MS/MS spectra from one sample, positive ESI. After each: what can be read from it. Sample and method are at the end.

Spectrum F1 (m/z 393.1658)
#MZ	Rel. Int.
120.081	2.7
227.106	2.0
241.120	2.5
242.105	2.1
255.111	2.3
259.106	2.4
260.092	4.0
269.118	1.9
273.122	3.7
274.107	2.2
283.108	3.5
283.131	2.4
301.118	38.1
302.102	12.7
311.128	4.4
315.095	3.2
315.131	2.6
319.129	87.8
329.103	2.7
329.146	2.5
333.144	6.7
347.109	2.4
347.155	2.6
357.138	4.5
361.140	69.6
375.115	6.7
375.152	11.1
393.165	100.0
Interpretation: Ion formula probably C19H25N2O7+. Confidence 0.79. It comes off at 231 s.
Peak formulas, by exact mass: 260.092: C14H14NO4+ (loss of C5H11NO3); 283.108: C16H15N2O3+ (loss of C3H10O4); 301.118: C16H17N2O4+ (loss of C3H8O3); 302.102: C16H16NO5+ (loss of C3H9NO2); 319.129: C16H19N2O5+ (loss of C3H6O2); 333.144: C17H21N2O5+ (loss of C2H4O2); 361.140: C18H21N2O6+ (loss of CH4O); 393.165: precursor

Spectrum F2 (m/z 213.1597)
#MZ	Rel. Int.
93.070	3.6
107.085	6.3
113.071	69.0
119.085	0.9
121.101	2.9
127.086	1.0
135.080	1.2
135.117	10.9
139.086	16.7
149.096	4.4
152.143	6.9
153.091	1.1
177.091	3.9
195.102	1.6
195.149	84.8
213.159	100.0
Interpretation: Ion formula C11H21N2O2+; adduct and structure open. Confidence 1.00. It comes off at 232 s.
Peak formulas, by exact mass: 93.070: C7H9+ (loss of C4H12N2O2); 107.085: C8H11+ (loss of C3H10N2O2); 113.071: C5H9N2O+ (loss of C6H12O); 135.117: C10H15+ (loss of CH6N2O2); 139.086: C7H11N2O+ (loss of C4H10O); 149.096: C10H13O+ (loss of CH8N2O); 152.143: C10H18N+ (loss of CH3NO2); 195.149: C11H19N2O+ (loss of H2O); 213.159: precursor

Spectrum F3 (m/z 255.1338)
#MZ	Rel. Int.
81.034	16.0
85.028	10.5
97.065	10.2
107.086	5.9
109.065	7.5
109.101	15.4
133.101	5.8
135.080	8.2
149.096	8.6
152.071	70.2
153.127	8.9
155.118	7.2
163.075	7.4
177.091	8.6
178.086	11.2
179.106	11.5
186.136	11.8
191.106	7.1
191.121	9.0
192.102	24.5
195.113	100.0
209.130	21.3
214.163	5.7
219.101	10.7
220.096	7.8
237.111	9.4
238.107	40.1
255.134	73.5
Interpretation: Ion formula C12H19N2O4+; adduct and structure open. Confidence 0.99. It comes off at 232 s.
Structure candidates for C12H18N2O4 [M+H]+, most likely first: NCCCNC(Cc1ccc(O)c(O)c1)C(=O)O (in silico) 0.12; none of these 0.88
Peak formulas, by exact mass: 81.034: C5H5O+ (loss of C7H14N2O3); 85.028: C4H5O2+ (loss of C8H14N2O2); 97.065: C6H9O+ (loss of C6H10N2O3); 107.086: C8H11+ (loss of C4H8N2O4); 109.065: C7H9O+ (loss of C5H10N2O3); 109.101: C8H13+ (loss of C4H6N2O4); 133.101: C10H13+ (loss of C2H6N2O4); 135.080: C9H11O+ (loss of C3H8N2O3); 149.096: C10H13O+ (loss of C2H6N2O3); 152.071: C8H10NO2+ (loss of C4H9NO2); 153.127: C10H17O+ (loss of C2H2N2O3); 155.118: C8H15N2O+ (loss of C4H4O3); 163.075: C10H11O2+ (loss of C2H8N2O2); 177.091: C11H13O2+ (loss of CH6N2O2); 178.086: C10H12NO2+ (loss of C2H7NO2); 179.106: C11H15O2+ (loss of CH4N2O2); 192.102: C11H14NO2+ (loss of CH5NO2); 195.113: C10H15N2O2+ (loss of C2H4O2); 220.096: C12H14NO3+ (loss of H2O + NH3); 238.107: C12H16NO4+ (loss of NH3); 255.134: precursor

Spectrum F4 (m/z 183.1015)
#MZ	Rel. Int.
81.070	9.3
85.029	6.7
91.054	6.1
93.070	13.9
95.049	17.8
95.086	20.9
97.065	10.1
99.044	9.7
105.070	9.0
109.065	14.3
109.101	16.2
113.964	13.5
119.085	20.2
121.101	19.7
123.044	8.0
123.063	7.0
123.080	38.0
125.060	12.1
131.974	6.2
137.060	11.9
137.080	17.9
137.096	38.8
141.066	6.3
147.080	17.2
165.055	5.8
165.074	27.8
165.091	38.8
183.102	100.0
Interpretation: Ion formula C10H15O3+; adduct and structure open. Confidence 1.00. It comes off at 233 s.
Peak formulas, by exact mass: 81.070: C6H9+ (loss of C4H6O3); 85.029: C4H5O2+ (loss of C6H10O); 91.054: C7H7+ (loss of C3H8O3); 93.070: C7H9+ (loss of C3H6O3); 95.049: C6H7O+ (loss of C4H8O2); 95.086: C7H11+ (loss of C3H4O3); 97.065: C6H9O+ (loss of C4H6O2); 99.044: C5H7O2+ (loss of C5H8O); 105.070: C8H9+ (loss of C2H6O3); 109.065: C7H9O+ (loss of C3H6O2); 109.101: C8H13+ (loss of C2H2O3); 119.085: C9H11+ (loss of CH2O2 + H2O); 123.044: C7H7O2+ (loss of C3H8O); 123.080: C8H11O+ (loss of C2H4O2); 125.060: C7H9O2+ (loss of C3H6O); 137.060: C8H9O2+ (loss of C2H6O); 137.096: C9H13O+ (loss of CH2O2); 147.080: C10H11O+ (loss of 2 H2O); 165.091: C10H13O2+ (loss of H2O); 183.102: precursor

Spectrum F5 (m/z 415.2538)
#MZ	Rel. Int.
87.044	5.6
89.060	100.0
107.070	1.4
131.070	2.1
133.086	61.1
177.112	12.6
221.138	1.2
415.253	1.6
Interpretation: [M+H]+ of C18H38O10. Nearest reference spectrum Nonaethylene glycol, OCCOCCOCCOCCOCCOCCOCCOCCOCCO; the fit is partial, so an isomer is as likely. Belongs to Organooxygen compounds. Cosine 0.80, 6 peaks. It comes off at 233 s.
Peak formulas, by exact mass: 87.044: C4H7O2+; 89.060: C4H9O2+; 107.070: C4H11O3+; 131.070: C6H11O3+; 133.086: C6H13O3+; 177.112: C8H17O4+; 221.138: C10H21O5+ (loss of C8H18O5); 415.253: precursor

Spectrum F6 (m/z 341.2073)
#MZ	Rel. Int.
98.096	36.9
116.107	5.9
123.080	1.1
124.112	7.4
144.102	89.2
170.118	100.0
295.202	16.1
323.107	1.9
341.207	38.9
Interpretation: [M+H]+ of C17H28N2O5: Perindoprilat, CCCC(NC(C)C(=O)N1C(C(=O)O)CC2CCCCC21)C(=O)O, or an isomer much like it. Confidence 0.98. It comes off at 234 s.
Structure candidates for C17H28N2O5 [M+H]+, most likely first: Perindoprilat, CCCC(NC(C)C(=O)N1C(C(=O)O)CC2CCCCC21)C(=O)O 0.98; none of these 0.02
Peak formulas, by exact mass: 98.096: C6H12N+; 116.107: C6H14NO+; 124.112: C8H14N+; 144.102: C7H14NO2+ (loss of C10H15NO3); 170.118: C9H16NO2+ (loss of C8H13NO3); 295.202: C16H27N2O3+ (loss of CH2O2); 341.207: precursor

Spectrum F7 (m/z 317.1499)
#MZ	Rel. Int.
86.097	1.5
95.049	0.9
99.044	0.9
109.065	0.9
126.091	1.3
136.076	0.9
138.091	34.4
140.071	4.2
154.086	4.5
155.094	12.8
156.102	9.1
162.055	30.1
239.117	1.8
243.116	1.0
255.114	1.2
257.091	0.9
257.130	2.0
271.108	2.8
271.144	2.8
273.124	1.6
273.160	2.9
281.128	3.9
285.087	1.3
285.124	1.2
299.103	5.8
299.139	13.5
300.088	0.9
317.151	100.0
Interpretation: Ion formula C17H21N2O4+; adduct and structure open. Confidence 1.00. It comes off at 234 s.
Peak formulas, by exact mass: 86.097: C5H12N+; 138.091: C8H12NO+ (loss of C9H9NO3); 140.071: C7H10NO2+ (loss of C10H11NO2); 154.086: C8H12NO2+ (loss of C9H9NO2); 156.102: C8H14NO2+ (loss of C9H7NO2); 162.055: C9H8NO2+ (loss of C8H13NO2); 239.117: C15H15N2O+ (loss of C2H6O3); 271.108: C15H15N2O3+ (loss of C2H6O); 271.144: C16H19N2O2+ (loss of CH2O2); 273.124: C15H17N2O3+ (loss of C2H4O); 273.160: C16H21N2O2+ (loss of CO2); 281.128: C17H17N2O2+ (loss of 2 H2O); 299.139: C17H19N2O3+ (loss of H2O); 317.151: precursor

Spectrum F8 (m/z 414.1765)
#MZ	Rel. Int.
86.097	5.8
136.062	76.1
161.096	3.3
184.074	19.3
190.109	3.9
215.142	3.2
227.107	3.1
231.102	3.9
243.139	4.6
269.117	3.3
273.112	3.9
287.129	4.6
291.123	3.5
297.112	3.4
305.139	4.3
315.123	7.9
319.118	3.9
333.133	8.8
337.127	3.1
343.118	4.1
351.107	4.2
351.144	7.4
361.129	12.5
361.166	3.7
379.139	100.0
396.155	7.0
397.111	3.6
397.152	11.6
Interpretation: Ion C19H28NO9+, likely [M+NH4]+ of C19H24O9; structure open. Confidence 0.95. It comes off at 237 s.
Peak formulas, by exact mass: 184.074: C9H12O4+•; 287.129: C17H19O4+ (loss of C2H9NO5); 305.139: C17H21O5+ (loss of C2H7NO4); 315.123: C18H19O5+ (loss of CH9NO4); 333.133: C18H21O6+ (loss of CH7NO3); 343.118: C19H19O6+ (loss of H9NO3); 351.107: C17H19O8+ (loss of C2H9NO); 351.144: C18H23O7+ (loss of CH5NO2); 361.129: C19H21O7+ (loss of 2 H2O + NH3); 379.139: C19H23O8+ (loss of H2O + NH3)

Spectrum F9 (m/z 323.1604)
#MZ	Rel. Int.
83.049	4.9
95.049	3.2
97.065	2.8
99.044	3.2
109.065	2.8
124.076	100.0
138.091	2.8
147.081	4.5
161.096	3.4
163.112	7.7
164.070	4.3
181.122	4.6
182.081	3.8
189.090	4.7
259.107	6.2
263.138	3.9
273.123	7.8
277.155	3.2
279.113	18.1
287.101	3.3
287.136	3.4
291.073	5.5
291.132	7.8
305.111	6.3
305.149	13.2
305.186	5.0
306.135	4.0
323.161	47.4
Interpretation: Ion formula C16H23N2O5+; adduct and structure open. Confidence 0.97. It comes off at 237 s.
Peak formulas, by exact mass: 83.049: C5H7O+; 124.076: C7H10NO+ (loss of C9H13NO4); 147.081: C10H11O+ (loss of C6H12N2O4); 163.112: C11H15O+ (loss of C5H8N2O4); 164.070: C9H10NO2+ (loss of C7H13NO3); 181.122: C11H17O2+ (loss of C5H6N2O3); 189.090: C12H13O2+ (loss of C4H10N2O3); 273.123: C15H17N2O3+ (loss of CH6O2); 305.149: C16H21N2O4+ (loss of H2O); 323.161: precursor

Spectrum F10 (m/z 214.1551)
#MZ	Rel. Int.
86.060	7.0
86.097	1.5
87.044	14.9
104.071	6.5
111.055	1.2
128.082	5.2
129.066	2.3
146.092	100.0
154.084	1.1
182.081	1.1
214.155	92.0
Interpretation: Ion C10H20N3O2+, likely [M+H]+ of C10H19N3O2; structure open. Confidence 0.99. It comes off at 237 s.
Structure candidates for C10H19N3O2 [M+H]+, most likely first: CC(C)=CCNC(N)=NCCCC(=O)O 0.21; N-(3-carboxypropyl)-N-(3-methyl-2-butenyl) guanidine, CC(C)=CCN(CCCC(=O)O)C(=N)N 0.10; CC(C)=CCOC(=O)CCCN=C(N)N (in silico) 0.06; none of these 0.63
Peak formulas, by exact mass: 86.060: C4H8NO+ (loss of C6H12N2O); 87.044: C4H7O2+ (loss of C6H13N3); 104.071: C4H10NO2+ (loss of C6H10N2); 128.082: C5H10N3O+ (loss of C5H10O); 146.092: C5H12N3O2+ (loss of C5H8); 214.155: precursor

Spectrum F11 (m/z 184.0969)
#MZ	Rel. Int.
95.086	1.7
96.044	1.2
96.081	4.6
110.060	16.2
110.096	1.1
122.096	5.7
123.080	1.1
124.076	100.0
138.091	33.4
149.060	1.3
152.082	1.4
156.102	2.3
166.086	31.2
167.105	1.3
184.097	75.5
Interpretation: Ion C9H14NO3+, likely [M+H]+ of C9H13NO3; structure open. Confidence 0.92. It comes off at 238 s.
Structure candidates for C9H13NO3 [M+H]+, most likely first: CC1(C)OC(=O)C2C(=O)NCCC21 0.07; O=C(O)CC12CCCN1C(=O)CC2 (in silico) 0.04; none of these 0.89
Peak formulas, by exact mass: 96.081: C6H10N+ (loss of C3H4O3); 110.060: C6H8NO+ (loss of C3H6O2); 122.096: C8H12N+ (loss of CH2O3); 124.076: C7H10NO+ (loss of C2H4O2); 138.091: C8H12NO+ (loss of CH2O2); 166.086: C9H12NO2+ (loss of H2O); 184.097: precursor

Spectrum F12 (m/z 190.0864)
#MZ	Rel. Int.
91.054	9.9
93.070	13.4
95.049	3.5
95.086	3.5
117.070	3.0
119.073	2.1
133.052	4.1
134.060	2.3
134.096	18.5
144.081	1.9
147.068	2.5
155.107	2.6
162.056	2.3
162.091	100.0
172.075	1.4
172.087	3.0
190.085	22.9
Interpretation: Ion formula C11H12NO2+; adduct and structure open. Confidence 1.00. It comes off at 238 s.
Structure candidates for C11H11NO2 [M+H]+, most likely first: N-(4-formylphenyl)-2-methylprop-2-enamide, C=C(C)C(=O)Nc1ccc(C=O)cc1 0.33; none of these 0.67
Peak formulas, by exact mass: 91.054: C7H7+ (loss of C4H5NO2); 93.070: C7H9+ (loss of C4H3NO2); 134.096: C9H12N+ (loss of C2O2); 162.091: C10H12NO+ (loss of CO); 190.085: precursor

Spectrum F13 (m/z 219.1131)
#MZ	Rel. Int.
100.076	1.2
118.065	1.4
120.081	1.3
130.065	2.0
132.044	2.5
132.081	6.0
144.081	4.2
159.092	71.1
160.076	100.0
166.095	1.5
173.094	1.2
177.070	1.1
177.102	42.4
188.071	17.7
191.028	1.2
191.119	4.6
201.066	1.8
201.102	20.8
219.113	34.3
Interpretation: Ion C12H15N2O2+, likely [M+H]+ of C12H14N2O2; structure open. Likely class: Indoles and derivatives. Confidence 0.99. It comes off at 239 s.
Structure candidates for C12H14N2O2 [M+H]+, most likely first: N-Acetylserotonin, CC(=O)NCCc1c[nH]c2ccc(O)cc12 0.11; 3a-acetoxyl-1,2,3,3a,8,8a-hexahydropyrrolo-[2,3-b]indol, CC(=O)OC12CCNC1Nc1ccccc12 0.03; none of these 0.86
Peak formulas, by exact mass: 132.081: C9H10N+ (loss of C3H5NO2); 144.081: C10H10N+ (loss of C2H5NO2); 159.092: C10H11N2+ (loss of C2H4O2); 160.076: C10H10NO+ (loss of C2H5NO); 177.102: C10H13N2O+ (loss of C2H2O); 188.071: C11H10NO2+ (loss of CH5N); 191.119: C11H15N2O+ (loss of CO); 201.102: C12H13N2O+ (loss of H2O); 219.113: precursor

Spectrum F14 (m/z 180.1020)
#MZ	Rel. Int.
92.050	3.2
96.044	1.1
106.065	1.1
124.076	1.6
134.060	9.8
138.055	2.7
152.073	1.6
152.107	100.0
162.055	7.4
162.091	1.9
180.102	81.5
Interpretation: Best structure, with high confidence: fusaric acid, CCCCc1ccc(C(=O)O)nc1 (C10H13NO2, [M+H]+). Likely class: Pyridines and derivatives. Confidence 0.95. It comes off at 239 s.
Structure candidates for C10H13NO2 [M+H]+, most likely first: fusaric acid, CCCCc1ccc(C(=O)O)nc1 0.95; none of these 0.05
Peak formulas, by exact mass: 134.060: C8H8NO+ (loss of C2H6O); 152.107: C9H14NO+ (loss of CO); 180.102: precursor

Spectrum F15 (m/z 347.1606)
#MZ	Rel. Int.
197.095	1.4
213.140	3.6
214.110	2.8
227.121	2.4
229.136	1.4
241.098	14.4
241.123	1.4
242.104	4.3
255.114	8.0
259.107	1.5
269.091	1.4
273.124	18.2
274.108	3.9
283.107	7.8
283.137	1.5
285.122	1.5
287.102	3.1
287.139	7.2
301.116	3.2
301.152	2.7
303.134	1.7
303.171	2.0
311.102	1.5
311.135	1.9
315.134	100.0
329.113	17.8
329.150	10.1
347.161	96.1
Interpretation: Ion C18H23N2O5+, likely [M+H]+ of C18H22N2O5; structure open. Confidence 0.80. It comes off at 241 s.
Peak formulas, by exact mass: 273.124: C15H17N2O3+ (loss of C3H6O2); 283.107: C16H15N2O3+ (loss of C2H8O2); 287.139: C16H19N2O3+ (loss of C2H4O2); 315.134: C17H19N2O4+ (loss of CH4O); 329.150: C18H21N2O4+ (loss of H2O); 347.161: precursor

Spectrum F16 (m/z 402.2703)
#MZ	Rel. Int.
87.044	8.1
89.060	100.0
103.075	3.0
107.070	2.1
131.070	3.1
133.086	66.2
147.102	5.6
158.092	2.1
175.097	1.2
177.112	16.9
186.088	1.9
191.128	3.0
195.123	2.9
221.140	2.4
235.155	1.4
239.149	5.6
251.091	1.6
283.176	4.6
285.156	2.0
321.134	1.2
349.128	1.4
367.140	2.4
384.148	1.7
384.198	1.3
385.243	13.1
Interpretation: Ion C17H40NO9+, likely [M+NH4]+ of C17H36O9; structure open. Likely class: Organooxygen compounds. Confidence 0.97. It comes off at 242 s.
Peak formulas, by exact mass: 87.044: C4H7O2+; 89.060: C4H9O2+; 133.086: C6H13O3+; 147.102: C7H15O3+; 177.112: C8H17O4+; 239.149: C10H23O6+ (loss of C7H17NO3); 283.176: C12H27O7+ (loss of C5H13NO2); 385.243: C17H37O9+ (loss of NH3)

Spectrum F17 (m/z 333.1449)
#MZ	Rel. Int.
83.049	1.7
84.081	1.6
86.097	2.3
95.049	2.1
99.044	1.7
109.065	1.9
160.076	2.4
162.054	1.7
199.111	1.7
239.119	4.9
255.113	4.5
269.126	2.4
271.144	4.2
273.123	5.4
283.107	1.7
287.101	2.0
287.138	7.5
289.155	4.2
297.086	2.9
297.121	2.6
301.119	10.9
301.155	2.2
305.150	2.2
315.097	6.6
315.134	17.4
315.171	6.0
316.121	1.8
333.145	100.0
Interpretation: Ion formula probably C17H21N2O5+. Confidence 0.59. It comes off at 242 s.
Peak formulas, by exact mass: 83.049: C5H7O+; 84.081: C5H10N+; 86.097: C5H12N+; 95.049: C6H7O+; 99.044: C5H7O2+; 109.065: C7H9O+; 160.076: C10H10NO+ (loss of C7H11NO4); 162.054: C9H8NO2+ (loss of C8H13NO3); 239.119: C15H15N2O+ (loss of C2H6O4); 255.113: C15H15N2O2+ (loss of C2H6O3); 269.126: C13H19NO5+•; 271.144: C16H19N2O2+ (loss of CH2O3); 273.123: C15H17N2O3+ (loss of C2H4O2); 283.107: C16H15N2O3+ (loss of CH6O2); 287.138: C16H19N2O3+ (loss of CH2O2); 289.155: C16H21N2O3+ (loss of CO2); 301.119: C16H17N2O4+ (loss of CH4O); 305.150: C16H21N2O4+ (loss of CO); 315.134: C17H19N2O4+ (loss of H2O); 333.145: precursor

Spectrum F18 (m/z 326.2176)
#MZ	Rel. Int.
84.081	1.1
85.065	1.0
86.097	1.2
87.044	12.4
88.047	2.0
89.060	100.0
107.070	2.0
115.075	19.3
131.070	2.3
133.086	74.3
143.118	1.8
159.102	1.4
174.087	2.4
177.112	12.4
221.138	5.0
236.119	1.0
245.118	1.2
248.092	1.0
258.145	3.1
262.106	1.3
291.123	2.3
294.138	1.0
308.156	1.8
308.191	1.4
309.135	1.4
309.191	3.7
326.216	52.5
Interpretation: Ion C14H32NO7+, likely [M+NH4]+ of C14H28O7; structure open. Confidence 0.92. It comes off at 243 s.
Structure candidates, most likely first: 21-Crown-7, C1COCCOCCOCCOCCOCCOCCO1 as [M+NH4]+ 0.45; C=COCCOCCOCCOCCOCCOCCO as [M+NH4]+ 0.12; 2-methyl-1,3,6,9,12,15,18-heptaoxacycloicosane, CC1OCCOCCOCCOCCOCCOCCO1 as [M+NH4]+ 0.07; NCCOCCOCCOCCOCCOCCOCCO as [M+H]+ 0.03; none of these 0.33
Peak formulas, by exact mass: 87.044: C4H7O2+; 89.060: C4H9O2+; 115.075: C6H11O2+; 133.086: C6H13O3+ (loss of C8H19NO4); 177.112: C8H17O4+ (loss of C6H15NO3); 221.138: C10H21O5+ (loss of C4H11NO2); 326.216: precursor

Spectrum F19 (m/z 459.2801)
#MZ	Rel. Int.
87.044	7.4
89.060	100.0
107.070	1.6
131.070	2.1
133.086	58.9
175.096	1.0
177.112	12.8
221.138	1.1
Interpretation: Ion formula C20H43O11+; adduct and structure open. Confidence 0.99. It comes off at 246 s.
Peak formulas, by exact mass: 87.044: C4H7O2+; 89.060: C4H9O2+; 133.086: C6H13O3+; 177.112: C8H17O4+

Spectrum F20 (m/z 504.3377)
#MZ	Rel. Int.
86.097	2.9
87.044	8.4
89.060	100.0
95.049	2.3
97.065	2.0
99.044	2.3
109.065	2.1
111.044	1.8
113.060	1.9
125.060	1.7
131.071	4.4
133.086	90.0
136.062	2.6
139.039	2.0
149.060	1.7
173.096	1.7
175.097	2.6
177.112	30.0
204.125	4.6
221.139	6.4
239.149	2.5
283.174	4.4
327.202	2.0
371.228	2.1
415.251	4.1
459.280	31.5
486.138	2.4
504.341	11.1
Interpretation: Ion C22H50NO11+, likely [M+NH4]+ of C22H46O11; structure open. Likely class: Organooxygen compounds. Confidence 0.92. It comes off at 246 s.
Structure candidates for C22H46O11 [M+NH4]+, most likely first: CCOCCOCCOCCOCCOCCOCCOCCOCCOCCOCCO 0.58; OCCOCCOCCOCCOCCCCOCCOCCOCCOCCOCCO 0.03; none of these 0.39
Peak formulas, by exact mass: 87.044: C4H7O2+; 89.060: C4H9O2+; 131.071: C6H11O3+; 133.086: C6H13O3+; 177.112: C8H17O4+; 221.139: C10H21O5+; 283.174: C12H27O7+; 459.280: C20H43O11+ (loss of C2H7N); 504.341: precursor

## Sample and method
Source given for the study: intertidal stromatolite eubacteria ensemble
Mass spectrometer: Q Exactive
Run details: site: S10; method: C18 reverse phase, positive ESI, Q Exactive; material: pool water (dissolved organic matter); setting: stromatolite barrage pool
Title: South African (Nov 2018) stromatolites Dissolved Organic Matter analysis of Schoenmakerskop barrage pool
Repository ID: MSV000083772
